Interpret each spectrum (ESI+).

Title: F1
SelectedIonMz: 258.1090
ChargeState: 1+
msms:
  60.081: 115  # C3H10N+
  61.085: 22
  71.074: 65
  86.097: 170  # C5H12N+
  87.100: 23
  98.985: 60  # H4O4P+
  100.989: 55
  104.107: 999  # C5H14NO+
  105.111: 212
  106.112: 241
  125.000: 77  # C2H6O4P+
  127.004: 98
  184.073: 27
  186.078: 35
  218.037: 45
Interpretation: Ion formula C8H21NO6P+; adduct and structure open. Likely class: Glycerophospholipids. tR 10.5 min. CE 40.

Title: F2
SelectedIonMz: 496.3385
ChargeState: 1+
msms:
  63.919: 290
  104.107: 627  # C5H14NO+
  184.074: 999  # C5H15NO4P+
  186.943: 436
  297.145: 295
  353.424: 440
  449.128: 345
Interpretation: Lipid: LPC 16:0 (C24H50NO7P, [M+H]+). The spectrum gives chain length, not branching or attachment site. tR 3.1 min. CE 40.

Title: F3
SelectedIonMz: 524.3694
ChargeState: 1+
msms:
  56.050: 23  # C3H6N+
  60.081: 105  # C3H10N+
  71.074: 89
  81.958: 20
  86.097: 231  # C5H12N+
  98.985: 74  # H4O4P+
  104.107: 430  # C5H14NO+
  125.000: 109  # C2H6O4P+
  139.994: 20
  184.073: 575  # C5H15NO4P+
  186.948: 22
  226.195: 20
  373.986: 21
  460.028: 25
  482.809: 28
  506.358: 52
  515.959: 22
  524.370: 999  # C26H55NO7P+ (precursor)
Interpretation: Level 3: LPC 18:0 | C26H54NO7P | [M+H]+. The spectrum gives chain length, not branching or attachment site. tR 3.0 min. CE 40.

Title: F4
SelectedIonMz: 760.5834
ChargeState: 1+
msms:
  56.050: 29
  60.081: 31
  71.074: 111
  86.097: 286  # C5H12N+
  98.985: 159  # H4O4P+
  125.000: 180  # C2H6O4P+
  184.073: 999  # C5H15NO4P+
  185.077: 110
  628.345: 35
  702.273: 27
  713.204: 31
Interpretation: Fragments are those of a phosphatidylcholine. Mass fits PC 34:1, C42H82NO8P, as [M+H]+. tR 2.6 min. CE 40.

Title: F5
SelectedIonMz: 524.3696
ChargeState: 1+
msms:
  60.081: 95  # C3H10N+
  71.074: 77
  86.097: 190  # C5H12N+
  98.985: 48  # H4O4P+
  104.107: 382  # C5H14NO+
  125.000: 99  # C2H6O4P+
  177.932: 35
  184.073: 559  # C5H15NO4P+
  214.925: 228
  214.952: 252
  221.873: 39
  321.700: 38
  487.996: 38
  506.360: 47
  524.370: 999  # C26H55NO7P+ (precursor)
Interpretation: Lipid: LPC 18:0 (C26H54NO7P, [M+H]+). tR 3.2 min. CE 40.

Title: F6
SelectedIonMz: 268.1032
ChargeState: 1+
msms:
  110.072: 321  # C5H8N3+
  120.039: 93
  136.062: 620  # C5H6N5+
  137.059: 999  # C6H7N3O+•
  156.078: 80
  170.178: 79
  217.771: 177
  217.796: 304
Interpretation: Ion formula probably C10H14N5O4+. tR 5.7 min. CE 40.
Chance of each structure for C10H13N5O4 [M+H]+: 2-(hydroxymethyl)-5-(2-imino-1H-purin-9-yl)oxolane-3,4-diol, N=c1nc2c(c[nH]1)ncn2C1OC(CO)C(O)C1O 0.11; none of these 0.89

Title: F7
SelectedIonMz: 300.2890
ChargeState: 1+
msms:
  54.054: 220
  62.061: 652  # C2H8NO+
  71.091: 220
  102.055: 214  # C4H8NO2+
  111.131: 268
  217.802: 999
  226.205: 278
Interpretation: Lipid: NAE 16:0 (C18H37NO2, [M+H]+). Branching and the place of the chain on the backbone are not determined. tR 2.8 min. CE 40.

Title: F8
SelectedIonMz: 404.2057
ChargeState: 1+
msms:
  69.034: 77  # C4H5O+
  79.055: 35
  84.967: 29
  91.055: 41  # C7H7+
  93.071: 107  # C7H9+
  94.074: 54
  105.070: 493  # C8H9+
  106.073: 244
  117.058: 43
  118.065: 42
  121.065: 177  # C8H9O+
  122.068: 66
  129.055: 44  # C6H9O3+
  132.081: 107
  144.081: 63
  145.088: 35
  157.075: 29
  159.104: 48
  174.128: 999  # C12H16N+
  252.986: 31
  267.123: 35
  268.125: 51
  339.887: 28
  342.115: 28
  347.247: 59
  388.184: 378
Interpretation: Ion formula C22H30NO6+; adduct and structure open. This ion alone may not settle the call. tR 2.8 min. CE 40.

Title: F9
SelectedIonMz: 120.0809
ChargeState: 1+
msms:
  53.039: 37  # C4H5+ loss of C4H5N
  91.055: 55  # C7H7+ loss of CH3N
  93.071: 113  # C7H9+ loss of HCN
  95.050: 83
  103.055: 475  # C8H7+ loss of NH3
  120.081: 999  # C8H10N+ (precursor)
Interpretation: Ion formula C8H10N+; adduct and structure open. May be an in-source fragment. tR 6.5 min. CE 40.

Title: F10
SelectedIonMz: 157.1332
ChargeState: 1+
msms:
  60.896: 20
  70.029: 73  # C3H4NO+ loss of C5H13N
  70.066: 132  # C4H8N+ loss of C4H9NO
  72.045: 252  # C3H6NO+ loss of C5H11N
  88.076: 999  # C4H10NO+ loss of C4H7N
  100.076: 24
  114.055: 121
  133.850: 21
Interpretation: Ion formula C8H17N2O+; adduct and structure open. tR 3.4 min. CE 40.

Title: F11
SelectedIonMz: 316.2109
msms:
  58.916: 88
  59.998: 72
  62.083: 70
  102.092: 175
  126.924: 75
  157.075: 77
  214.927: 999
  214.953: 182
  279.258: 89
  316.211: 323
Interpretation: No confident match or formula. tR 2.9 min. CE 40.

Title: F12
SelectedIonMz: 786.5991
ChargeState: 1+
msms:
  71.074: 131
  86.097: 202  # C5H12N+
  98.985: 137  # H4O4P+
  125.000: 236  # C2H6O4P+
  150.088: 41
  184.073: 999  # C5H15NO4P+
  226.192: 73
  279.258: 53
  328.781: 52
  355.245: 57
  628.349: 57
  758.693: 59
  786.600: 755  # C44H85NO8P+ (precursor)
Interpretation: PC 36:2, C44H84NO8P, [M+H]+; phosphatidylcholine by its class-specific fragments. Only the total of carbons and double bonds is known. tR 2.6 min. CE 40.

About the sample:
Acquired on: Thermo Q Exactive Orbitrap
Run type: medium control
Material: DMEM with 10% fetal bovine serum
Run details: chromatography: HILIC; SeQuant ZIC-pHILIC 5um polymer, 150x2.1mm; group: DON
Title: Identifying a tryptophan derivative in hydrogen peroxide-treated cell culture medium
